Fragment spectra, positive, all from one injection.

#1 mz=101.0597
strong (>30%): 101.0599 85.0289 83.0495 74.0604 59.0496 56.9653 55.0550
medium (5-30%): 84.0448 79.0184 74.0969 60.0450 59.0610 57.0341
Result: Ion C5H9O2+, likely [M+H]+ of C5H8O2; structure open. Confidence 0.97. Elutes at 8.2 min.
Assigned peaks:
  55.0550 C4H7+
  57.0341 C3H5O+
  59.0496 C3H7O+
  83.0495 C5H7O+
  85.0289 C4H5O2+
  101.0599 precursor
Structure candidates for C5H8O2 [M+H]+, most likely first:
  Acetylacetone, CC(=O)CC(C)=O, p=0.35
  4-Oxopentanal, CC(=O)CCC=O, p=0.10
  Glutaraldehyde, O=CCCCC=O, p=0.09
  something else, p=0.46

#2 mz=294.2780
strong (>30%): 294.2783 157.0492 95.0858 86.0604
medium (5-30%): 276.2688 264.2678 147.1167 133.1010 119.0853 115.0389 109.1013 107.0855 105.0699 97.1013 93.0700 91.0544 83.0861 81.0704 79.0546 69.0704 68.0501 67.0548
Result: The ion is C19H36NO+. Confidence 0.97. Elutes at 8.2 min.
Assigned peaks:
  67.0548 C5H7+
  68.0501 C4H6N+
  69.0704 C5H9+
  79.0546 C6H7+
  81.0704 C6H9+
  83.0861 C6H11+
  86.0604 C4H8NO+
  91.0544 C7H7+
  93.0700 C7H9+
  95.0858 C7H11+
  97.1013 C7H13+
  105.0699 C8H9+
  107.0855 C8H11+
  109.1013 C8H13+
  119.0853 C9H11+
  133.1010 C10H13+
  147.1167 C11H15+
  264.2678 C18H34N+
  276.2688 C19H34N+
  294.2783 precursor

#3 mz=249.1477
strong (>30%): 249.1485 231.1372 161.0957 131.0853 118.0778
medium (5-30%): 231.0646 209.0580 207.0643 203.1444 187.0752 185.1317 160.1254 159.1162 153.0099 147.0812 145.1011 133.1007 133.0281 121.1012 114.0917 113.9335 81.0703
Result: The ion is C15H21O3+. Confidence 1.00. Elutes at 8.2 min.
Assigned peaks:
  81.0703 C6H9+
  118.0778 C9H10+•
  121.1012 C9H13+
  131.0853 C10H11+
  133.0281 C8H5O2+
  133.1007 C10H13+
  145.1011 C11H13+
  147.0812 C10H11O+
  159.1162 C12H15+
  161.0957 C11H13O+
  185.1317 C14H17+
  187.0752 C12H11O2+
  231.1372 C15H19O2+
  249.1485 precursor

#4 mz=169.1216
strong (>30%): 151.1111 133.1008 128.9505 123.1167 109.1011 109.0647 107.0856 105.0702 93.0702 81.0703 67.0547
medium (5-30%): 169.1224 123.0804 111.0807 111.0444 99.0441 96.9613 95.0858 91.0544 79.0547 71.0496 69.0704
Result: The ion is C10H17O2+. Confidence 1.00. Elutes at 8.2 min.
Assigned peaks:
  67.0547 C5H7+
  69.0704 C5H9+
  71.0496 C4H7O+
  79.0547 C6H7+
  81.0703 C6H9+
  91.0544 C7H7+
  93.0702 C7H9+
  95.0858 C7H11+
  99.0441 C5H7O2+
  105.0702 C8H9+
  107.0856 C8H11+
  109.0647 C7H9O+
  109.1011 C8H13+
  111.0444 C6H7O2+
  111.0807 C7H11O+
  123.0804 C8H11O+
  123.1167 C9H15+
  133.1008 C10H13+
  151.1111 C10H15O+
  169.1224 precursor

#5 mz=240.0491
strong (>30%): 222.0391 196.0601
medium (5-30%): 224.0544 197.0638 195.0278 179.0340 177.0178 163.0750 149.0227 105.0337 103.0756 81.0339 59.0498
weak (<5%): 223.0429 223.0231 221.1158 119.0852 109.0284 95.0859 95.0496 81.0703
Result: The ion is C10H10NO6+. Confidence 0.95. Elutes at 8.3 min.
Assigned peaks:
  81.0339 C5H5O+
  105.0337 C7H5O+
  149.0227 C8H5O3+
  177.0178 C9H5O4+
  179.0340 C9H7O4+
  195.0278 C9H7O5+
  196.0601 C9H10NO4+
  222.0391 C10H8NO5+
  223.0231 C10H7O6+

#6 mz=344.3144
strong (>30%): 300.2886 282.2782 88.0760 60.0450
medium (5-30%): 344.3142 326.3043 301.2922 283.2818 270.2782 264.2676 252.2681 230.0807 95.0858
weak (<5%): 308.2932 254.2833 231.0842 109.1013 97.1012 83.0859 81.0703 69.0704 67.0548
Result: Ion C20H42NO3+, likely [M+H]+ of C20H41NO3; structure open. Confidence 0.70. Elutes at 8.3 min.
Assigned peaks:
  60.0450 C2H6NO+
  81.0703 C6H9+
  88.0760 C4H10NO+
  95.0858 C7H11+
  252.2681 C17H34N+
  264.2676 C18H34N+
  270.2782 C17H36NO+
  282.2782 C18H36NO+
  300.2886 C18H38NO2+
  308.2932 C20H38NO+
  326.3043 C20H40NO2+
  344.3142 precursor
Structure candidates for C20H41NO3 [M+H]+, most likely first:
  4-(hydroxymethyl)-2-methyl-6-tetradecyl-1,3-oxazinan-5-ol, CCCCCCCCCCCCCCC1OC(C)NC(CO)C1O, p=0.39
  something else, p=0.61

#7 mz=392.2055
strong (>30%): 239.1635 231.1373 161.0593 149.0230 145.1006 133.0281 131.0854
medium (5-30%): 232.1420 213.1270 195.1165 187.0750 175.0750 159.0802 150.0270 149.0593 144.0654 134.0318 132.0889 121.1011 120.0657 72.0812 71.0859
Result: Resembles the [M+H-H2O]+ spectrum of Berkedrimane B (CC(=O)NC(C(=O)OC1CCC(C)(C)C2CC=C3C(=O)OCC3(O)C12C)C(C)C, m/z 390.2275); the precursor differs by +O -CH2. 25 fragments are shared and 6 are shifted. That gives C21H30NO6+. The link is tentative. Elutes at 8.3 min.
Assigned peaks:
  72.0812 C4H10N+
  120.0657 C4H10NO3+
  131.0854 C10H11+
  133.0281 C8H5O2+
  144.0654 C6H10NO3+
  145.1006 C11H13+
  149.0230 C8H5O3+
  149.0593 C9H9O2+
  159.0802 C11H11O+
  161.0593 C10H9O2+
  175.0750 C11H11O2+
  195.1165 C15H15+
  213.1270 C15H17O+
  231.1373 C15H19O2+

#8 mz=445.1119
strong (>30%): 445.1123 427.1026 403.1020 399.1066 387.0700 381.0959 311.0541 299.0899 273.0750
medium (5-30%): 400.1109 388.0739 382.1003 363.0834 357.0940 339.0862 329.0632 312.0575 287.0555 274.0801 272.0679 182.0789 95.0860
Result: Ion C22H21O10+, likely [M+H]+ of C22H20O10; structure open. Confidence 0.99. Elutes at 8.4 min.
Assigned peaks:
  95.0860 C7H11+
  272.0679 C15H12O5+•
  273.0750 C15H13O5+
  287.0555 C15H11O6+
  299.0899 C17H15O5+
  311.0541 C17H11O6+
  339.0862 C19H15O6+
  381.0959 C21H17O7+
  387.0700 C19H15O9+
  399.1066 C21H19O8+
  403.1020 C20H19O9+
  427.1026 C22H19O9+
  445.1123 precursor

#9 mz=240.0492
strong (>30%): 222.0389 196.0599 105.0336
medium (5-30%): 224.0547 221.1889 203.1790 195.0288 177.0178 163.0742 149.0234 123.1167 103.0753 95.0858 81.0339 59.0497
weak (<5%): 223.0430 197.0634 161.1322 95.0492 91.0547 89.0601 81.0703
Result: The ion is C10H10NO6+. Confidence 0.95. Elutes at 8.4 min.
Assigned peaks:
  81.0339 C5H5O+
  105.0336 C7H5O+
  149.0234 C8H5O3+
  177.0178 C9H5O4+
  195.0288 C9H7O5+
  196.0599 C9H10NO4+
  222.0389 C10H8NO5+

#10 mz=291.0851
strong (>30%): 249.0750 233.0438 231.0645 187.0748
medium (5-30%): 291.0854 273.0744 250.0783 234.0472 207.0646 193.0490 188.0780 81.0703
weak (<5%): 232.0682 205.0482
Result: [M+H]+ of C15H14O6. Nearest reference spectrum Fonsecin, c1c(O)cc(OC)c2c(O)c3c(cc12)OC(C)(O)CC3=O; the fit is partial, so an isomer is as likely. Belongs to Organoheterocyclic compounds > Naphthopyrans. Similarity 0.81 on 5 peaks. Elutes at 8.5 min.
Assigned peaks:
  207.0646 C11H11O4+
  231.0645 C13H11O4+
  233.0438 C12H9O5+
  249.0750 C13H13O5+
  273.0744 C15H13O5+
  291.0854 precursor

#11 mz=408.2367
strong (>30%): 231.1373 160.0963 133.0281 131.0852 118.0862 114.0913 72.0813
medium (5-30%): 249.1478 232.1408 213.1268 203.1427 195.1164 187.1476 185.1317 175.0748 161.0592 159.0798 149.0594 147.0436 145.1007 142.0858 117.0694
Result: Ion C22H34NO6+, likely [M+H]+ of C22H33NO6; structure open. Likely class: Naphthofurans. Confidence 0.95. Elutes at 8.5 min.
Assigned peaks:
  72.0813 C4H10N+
  114.0913 C6H12NO+
  117.0694 C9H9+
  118.0862 C5H12NO2+
  131.0852 C10H11+
  133.0281 C8H5O2+
  142.0858 C7H12NO2+
  145.1007 C11H13+
  147.0436 C9H7O2+
  149.0594 C9H9O2+
  159.0798 C11H11O+
  160.0963 C7H14NO3+
  161.0592 C10H9O2+
  175.0748 C11H11O2+
  185.1317 C14H17+
  187.1476 C14H19+
  195.1164 C15H15+
  203.1427 C14H19O+
  213.1268 C15H17O+
  231.1373 C15H19O2+
  249.1478 C15H21O3+
Structure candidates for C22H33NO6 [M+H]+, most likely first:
  Berkedrimane B, CC(=O)NC(C(=O)OC1CCC(C)(C)C2CC=C3C(=O)OCC3(O)C12C)C(C)C, p=0.19
  Minioluteumide E, CC(=O)NC(C(=O)OC1CC2C(C)(C)CCC(O)C2(C)C2=C1C(=O)OC2)C(C)C, p=0.03
  something else, p=0.78

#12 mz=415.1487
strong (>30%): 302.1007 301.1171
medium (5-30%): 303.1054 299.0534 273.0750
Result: Not annotated. Elutes at 8.5 min.

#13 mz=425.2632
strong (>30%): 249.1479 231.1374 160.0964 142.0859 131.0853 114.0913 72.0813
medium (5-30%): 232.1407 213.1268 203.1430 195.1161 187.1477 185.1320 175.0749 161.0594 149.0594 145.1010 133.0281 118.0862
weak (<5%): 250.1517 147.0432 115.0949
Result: C22H33NO6, [M+NH4]+: Berkedrimane B or an isomer (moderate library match). CC(=O)NC(C(=O)OC1CCC(C)(C)C2CC=C3C(=O)OCC3(O)C12C)C(C)C. Belongs to Naphthofurans. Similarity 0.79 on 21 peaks. Elutes at 8.5 min.
Assigned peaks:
  72.0813 C4H10N+
  114.0913 C6H12NO+
  118.0862 C5H12NO2+
  131.0853 C10H11+
  133.0281 C8H5O2+
  142.0859 C7H12NO2+
  145.1010 C11H13+
  147.0432 C9H7O2+
  149.0594 C9H9O2+
  160.0964 C7H14NO3+
  161.0594 C10H9O2+
  175.0749 C11H11O2+
  185.1320 C14H17+
  187.1477 C14H19+
  195.1161 C15H15+
  203.1430 C14H19O+
  213.1268 C15H17O+
  231.1374 C15H19O2+
  249.1479 C15H21O3+

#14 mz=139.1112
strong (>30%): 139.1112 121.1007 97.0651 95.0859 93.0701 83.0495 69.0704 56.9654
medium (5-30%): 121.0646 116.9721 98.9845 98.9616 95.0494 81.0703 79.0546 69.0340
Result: The ion is C9H15O+. Confidence 1.00. Elutes at 8.5 min.
Assigned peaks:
  69.0340 C4H5O+
  69.0704 C5H9+
  79.0546 C6H7+
  81.0703 C6H9+
  83.0495 C5H7O+
  93.0701 C7H9+
  95.0494 C6H7O+
  95.0859 C7H11+
  97.0651 C6H9O+
  121.1007 C9H13+
  139.1112 precursor

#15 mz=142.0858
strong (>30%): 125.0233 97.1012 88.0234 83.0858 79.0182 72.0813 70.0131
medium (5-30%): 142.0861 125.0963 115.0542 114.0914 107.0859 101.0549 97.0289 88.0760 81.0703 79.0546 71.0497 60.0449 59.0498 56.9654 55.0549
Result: The ion is C7H12NO2+. May be an in-source fragment. Confidence 0.98. Elutes at 8.6 min.
Assigned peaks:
  55.0549 C4H7+
  59.0498 C3H7O+
  60.0449 C2H6NO+
  71.0497 C4H7O+
  72.0813 C4H10N+
  79.0182 C5H3O+
  79.0546 C6H7+
  81.0703 C6H9+
  83.0858 C6H11+
  88.0760 C4H10NO+
  97.0289 C5H5O2+
  114.0914 C6H12NO+
  142.0861 precursor

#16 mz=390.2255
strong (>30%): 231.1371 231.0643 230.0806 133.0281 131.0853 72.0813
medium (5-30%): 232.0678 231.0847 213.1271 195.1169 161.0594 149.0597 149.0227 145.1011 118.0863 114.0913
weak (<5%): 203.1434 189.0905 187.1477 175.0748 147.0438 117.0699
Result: The ion is C22H32NO5+. Likely class: Naphthofurans. Confidence 1.00. Elutes at 8.6 min.
Assigned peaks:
  72.0813 C4H10N+
  114.0913 C6H12NO+
  118.0863 C5H12NO2+
  131.0853 C10H11+
  133.0281 C8H5O2+
  145.1011 C11H13+
  149.0227 C8H5O3+
  149.0597 C9H9O2+
  161.0594 C10H9O2+
  195.1169 C15H15+
  213.1271 C15H17O+
  230.0806 C13H12NO3+
  231.0643 C13H11O4+
  231.1371 C15H19O2+

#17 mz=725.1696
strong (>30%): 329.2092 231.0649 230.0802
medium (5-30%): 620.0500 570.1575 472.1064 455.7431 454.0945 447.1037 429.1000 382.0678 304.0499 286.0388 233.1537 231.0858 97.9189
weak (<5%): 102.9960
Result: Not annotated. Elutes at 8.6 min.

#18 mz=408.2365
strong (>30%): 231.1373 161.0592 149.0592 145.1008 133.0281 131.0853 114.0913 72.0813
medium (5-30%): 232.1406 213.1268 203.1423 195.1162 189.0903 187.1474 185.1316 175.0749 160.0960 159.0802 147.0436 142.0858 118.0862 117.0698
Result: Ion C22H34NO6+, likely [M+H]+ of C22H33NO6; structure open. Likely class: Naphthofurans. Confidence 0.98. Elutes at 8.7 min.
Assigned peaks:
  72.0813 C4H10N+
  114.0913 C6H12NO+
  117.0698 C9H9+
  118.0862 C5H12NO2+
  131.0853 C10H11+
  133.0281 C8H5O2+
  142.0858 C7H12NO2+
  145.1008 C11H13+
  147.0436 C9H7O2+
  149.0592 C9H9O2+
  159.0802 C11H11O+
  160.0960 C7H14NO3+
  161.0592 C10H9O2+
  175.0749 C11H11O2+
  185.1316 C14H17+
  187.1474 C14H19+
  189.0903 C12H13O2+
  195.1162 C15H15+
  203.1423 C14H19O+
  213.1268 C15H17O+
  231.1373 C15H19O2+
Structure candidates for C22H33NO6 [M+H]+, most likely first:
  Berkedrimane B, CC(=O)NC(C(=O)OC1CCC(C)(C)C2CC=C3C(=O)OCC3(O)C12C)C(C)C, p=0.46
  Minioluteumide D, CC(=O)NC(C(=O)OC1CCC(C)(C)C2CC(O)C3=C(COC3=O)C12C)C(C)C, p=0.08
  something else, p=0.46

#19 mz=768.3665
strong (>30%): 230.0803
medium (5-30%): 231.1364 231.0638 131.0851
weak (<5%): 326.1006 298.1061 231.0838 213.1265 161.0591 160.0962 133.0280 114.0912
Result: No annotation. Elutes at 8.7 min.

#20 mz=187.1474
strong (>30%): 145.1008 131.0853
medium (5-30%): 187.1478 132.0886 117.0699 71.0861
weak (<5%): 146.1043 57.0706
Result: The ion is C14H19+. Confidence 0.99. Elutes at 8.7 min.
Assigned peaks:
  71.0861 C5H11+
  117.0699 C9H9+
  131.0853 C10H11+
  145.1008 C11H13+
  187.1478 precursor

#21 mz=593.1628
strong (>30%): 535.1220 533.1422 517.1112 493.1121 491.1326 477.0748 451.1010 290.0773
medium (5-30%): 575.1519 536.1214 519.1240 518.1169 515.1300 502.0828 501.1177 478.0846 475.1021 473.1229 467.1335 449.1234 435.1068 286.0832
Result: Ion C31H29O12+, likely [M+H]+ of C31H28O12; structure open. Likely class: Naphthopyrans. Confidence 0.99. Elutes at 8.7 min.
Assigned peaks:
  290.0773 C15H14O6+•
  435.1068 C24H19O8+
  449.1234 C25H21O8+
  451.1010 C24H19O9+
  467.1335 C25H23O9+
  473.1229 C27H21O8+
  475.1021 C26H19O9+
  491.1326 C27H23O9+
  493.1121 C26H21O10+
  501.1177 C28H21O9+
  517.1112 C28H21O10+
  533.1422 C29H25O10+
  535.1220 C28H23O11+
  575.1519 C31H27O11+
Structure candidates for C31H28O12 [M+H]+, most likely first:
  aurasperone C, COc1cc(OC)c2c(O)c3c(c(-c4c(O)cc5cc6c(c(O)c5c4OC)C(=O)CC(C)(O)O6)c2c1)OC(C)(O)CC3=O, p=0.43
  something else, p=0.57

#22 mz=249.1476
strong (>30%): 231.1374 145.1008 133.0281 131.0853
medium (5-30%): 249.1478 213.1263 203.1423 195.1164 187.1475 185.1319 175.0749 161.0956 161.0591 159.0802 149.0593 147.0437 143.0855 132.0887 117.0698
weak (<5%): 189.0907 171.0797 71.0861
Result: The ion is C15H21O3+. May be an in-source fragment. Confidence 1.00. Elutes at 8.7 min.
Assigned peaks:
  71.0861 C5H11+
  117.0698 C9H9+
  131.0853 C10H11+
  133.0281 C8H5O2+
  143.0855 C11H11+
  145.1008 C11H13+
  147.0437 C9H7O2+
  149.0593 C9H9O2+
  159.0802 C11H11O+
  161.0591 C10H9O2+
  161.0956 C11H13O+
  171.0797 C12H11O+
  175.0749 C11H11O2+
  185.1319 C14H17+
  187.1475 C14H19+
  189.0907 C12H13O2+
  195.1164 C15H15+
  203.1423 C14H19O+
  213.1263 C15H17O+
  231.1374 C15H19O2+
  249.1478 precursor

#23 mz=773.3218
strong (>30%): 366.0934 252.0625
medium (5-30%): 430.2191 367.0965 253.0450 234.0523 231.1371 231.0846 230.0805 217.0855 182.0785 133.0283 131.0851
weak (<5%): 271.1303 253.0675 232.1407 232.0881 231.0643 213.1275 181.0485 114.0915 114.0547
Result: No annotation. Elutes at 8.7 min.

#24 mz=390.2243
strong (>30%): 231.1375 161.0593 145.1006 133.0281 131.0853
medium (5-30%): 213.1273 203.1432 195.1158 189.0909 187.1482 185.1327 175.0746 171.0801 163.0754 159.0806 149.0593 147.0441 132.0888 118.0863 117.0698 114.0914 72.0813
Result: The ion is C22H32NO5+. Likely class: Naphthofurans. Confidence 1.00. Elutes at 8.7 min.
Assigned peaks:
  72.0813 C4H10N+
  114.0914 C6H12NO+
  117.0698 C9H9+
  118.0863 C5H12NO2+
  131.0853 C10H11+
  133.0281 C8H5O2+
  145.1006 C11H13+
  147.0441 C9H7O2+
  149.0593 C9H9O2+
  159.0806 C11H11O+
  161.0593 C10H9O2+
  163.0754 C10H11O2+
  171.0801 C12H11O+
  175.0746 C11H11O2+
  185.1327 C14H17+
  187.1482 C14H19+
  189.0909 C12H13O2+
  195.1158 C15H15+
  203.1432 C14H19O+
  213.1273 C15H17O+
  231.1375 C15H19O2+

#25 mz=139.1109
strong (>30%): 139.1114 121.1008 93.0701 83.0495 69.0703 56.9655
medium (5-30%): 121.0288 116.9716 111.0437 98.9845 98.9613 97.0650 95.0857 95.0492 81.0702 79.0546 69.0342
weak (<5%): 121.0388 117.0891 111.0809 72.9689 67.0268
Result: The ion is C9H15O+. Confidence 1.00. Elutes at 8.8 min.
Assigned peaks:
  69.0342 C4H5O+
  69.0703 C5H9+
  79.0546 C6H7+
  81.0702 C6H9+
  83.0495 C5H7O+
  93.0701 C7H9+
  95.0492 C6H7O+
  95.0857 C7H11+
  97.0650 C6H9O+
  111.0809 C7H11O+
  121.1008 C9H13+
  139.1114 precursor
Structure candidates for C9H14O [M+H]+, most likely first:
  2,4-Nonadienal, CCCCC=CC=CC=O, p=0.14
  Isophorone, CC1=CC(=O)CC(C)(C)C1, p=0.10
  CC(C)C1C=CC(=O)CC1, p=0.04
  something else, p=0.72

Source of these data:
The study covers: Bacteria, Fungi
Mass spectrometer: Q Exactive Plus
Sample: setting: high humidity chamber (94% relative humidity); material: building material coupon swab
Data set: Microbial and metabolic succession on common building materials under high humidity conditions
Tags: metabolomics, built environment
